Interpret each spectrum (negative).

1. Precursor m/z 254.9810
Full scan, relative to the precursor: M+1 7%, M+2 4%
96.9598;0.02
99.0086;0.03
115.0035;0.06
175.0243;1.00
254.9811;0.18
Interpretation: Ion C6H7O9S-, likely [M-H]- of C6H8O9S; structure open. Elutes at 0.9 min. CE 30.
Peak formulas, by exact mass: m/z 115.0035 C4H3O4-; m/z 175.0243 C6H7O6-; m/z 254.9811 precursor
Ranked candidates for C6H8O9S [M-H]-: 0.26 ascorbic acid 2-sulfate, O=C1OC(C(O)CO)C(O)=C1OS(=O)(=O)O; 0.08 Ascorbic acid 3-sulfate, O=C1OC(C(O)CO)C(OS(=O)(=O)O)=C1O; 0.66 something else

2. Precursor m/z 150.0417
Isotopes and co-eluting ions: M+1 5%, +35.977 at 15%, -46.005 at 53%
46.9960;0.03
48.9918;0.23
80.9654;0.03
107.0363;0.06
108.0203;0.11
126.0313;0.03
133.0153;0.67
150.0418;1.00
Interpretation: Composition C5H4N5O-; not identified further. Elutes at 0.9 min. CE 30.
Peak formulas, by exact mass: m/z 107.0363 C4H3N4-; m/z 108.0203 C4H2N3O-; m/z 150.0418 precursor

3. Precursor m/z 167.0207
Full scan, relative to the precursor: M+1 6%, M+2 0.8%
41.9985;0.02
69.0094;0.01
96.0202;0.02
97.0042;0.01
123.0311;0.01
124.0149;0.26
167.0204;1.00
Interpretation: Composition C5H3N4O3-; not identified further. Class: Imidazopyrimidines. Elutes at 0.9 min. CE 30.
Peak formulas, by exact mass: m/z 41.9985 CNO-; m/z 96.0202 C3H2N3O-; m/z 124.0149 C4H2N3O2-; m/z 167.0204 precursor

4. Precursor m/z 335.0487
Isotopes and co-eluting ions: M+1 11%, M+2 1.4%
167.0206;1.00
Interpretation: Composition C10H7N8O6-; not identified further. This ion alone may not settle the call. Elutes at 0.9 min. CE 30.
Peak formulas, by exact mass: m/z 167.0206 C5H3N4O3-

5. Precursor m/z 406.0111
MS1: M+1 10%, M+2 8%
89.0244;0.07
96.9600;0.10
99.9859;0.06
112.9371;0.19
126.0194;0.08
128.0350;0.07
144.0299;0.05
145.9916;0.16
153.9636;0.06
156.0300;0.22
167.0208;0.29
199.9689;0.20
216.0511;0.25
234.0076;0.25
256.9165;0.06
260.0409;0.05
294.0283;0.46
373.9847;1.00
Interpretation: Ion C10H16NO12S2-; neutral C10H17NO12S2, RDBE 3; structure open. Elutes at 0.9 min. CE 30.
Peak formulas, by exact mass: m/z 89.0244 C3H5O3-; m/z 96.9600 HO4S-; m/z 99.9859 C3H2NOS-; m/z 112.9371 HO3S2-; m/z 126.0194 C5H4NO3-; m/z 128.0350 C5H6NO3-; m/z 144.0299 C5H6NO4-; m/z 145.9916 C4H4NO3S-; m/z 153.9636 C2H4NO3S2-; m/z 156.0300 C6H6NO4-; m/z 167.0208 C5H11O2S2-; m/z 234.0076 C7H8NO6S-; m/z 260.0409 C9H10NO8-; m/z 294.0283 C9H12NO8S-; m/z 373.9847 C9H12NO11S2-

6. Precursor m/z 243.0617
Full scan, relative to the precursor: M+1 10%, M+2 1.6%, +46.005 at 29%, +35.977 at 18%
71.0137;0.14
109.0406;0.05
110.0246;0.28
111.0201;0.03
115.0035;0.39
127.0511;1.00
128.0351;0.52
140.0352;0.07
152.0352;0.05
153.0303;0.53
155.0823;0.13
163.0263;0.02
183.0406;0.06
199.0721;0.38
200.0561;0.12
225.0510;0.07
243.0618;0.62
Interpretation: Composition C9H11N2O6-; not identified further. Elutes at 0.9 min. CE 30.
Peak formulas, by exact mass: m/z 71.0137 C3H3O2-; m/z 109.0406 C5H5N2O-; m/z 110.0246 C5H4NO2-; m/z 115.0035 C4H3O4-; m/z 127.0511 C5H7N2O2-; m/z 128.0351 C5H6NO3-; m/z 140.0352 C6H6NO3-; m/z 152.0352 C7H6NO3-; m/z 153.0303 C6H5N2O3-; m/z 155.0823 C7H11N2O2-; m/z 183.0406 C7H7N2O4-; m/z 199.0721 C8H11N2O4-; m/z 200.0561 C8H10NO5-; m/z 225.0510 C9H9N2O5-; m/z 243.0618 precursor

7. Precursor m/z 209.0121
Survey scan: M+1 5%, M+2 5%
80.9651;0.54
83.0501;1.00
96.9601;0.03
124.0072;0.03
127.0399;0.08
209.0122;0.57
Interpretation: Ion C6H9O6S-, likely [M-H]- of C6H10O6S; structure open. Elutes at 1.0 min. CE 30.
Peak formulas, by exact mass: m/z 80.9651 HO3S-; m/z 83.0501 C5H7O-; m/z 127.0399 C6H7O3-; m/z 209.0122 precursor

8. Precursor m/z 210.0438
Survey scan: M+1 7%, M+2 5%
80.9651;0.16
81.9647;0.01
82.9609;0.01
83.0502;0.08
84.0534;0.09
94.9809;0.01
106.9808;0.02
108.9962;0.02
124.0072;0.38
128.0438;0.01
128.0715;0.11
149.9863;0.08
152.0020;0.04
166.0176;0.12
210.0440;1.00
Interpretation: Composition C6H12NO5S-; not identified further. Elutes at 1.0 min. CE 30.
Peak formulas, by exact mass: m/z 80.9651 HO3S-; m/z 83.0502 C5H7O-; m/z 106.9808 C2H3O3S-; m/z 108.9962 C2H5O3S-; m/z 124.0072 C2H6NO3S-; m/z 128.0715 C6H10NO2-; m/z 149.9863 C3H4NO4S-; m/z 152.0020 C3H6NO4S-; m/z 166.0176 C4H8NO4S-; m/z 210.0440 precursor

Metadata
Source: Mus musculus
Mass spectrometer: Thermo Orbitrap Exploris 120
Run details: strain: C57BL/6J; treatment: saline control (gavage); material: ileal contents; extract: 80% methanol-water; time: 8 weeks; dose: 0 mg/kg
Dataset: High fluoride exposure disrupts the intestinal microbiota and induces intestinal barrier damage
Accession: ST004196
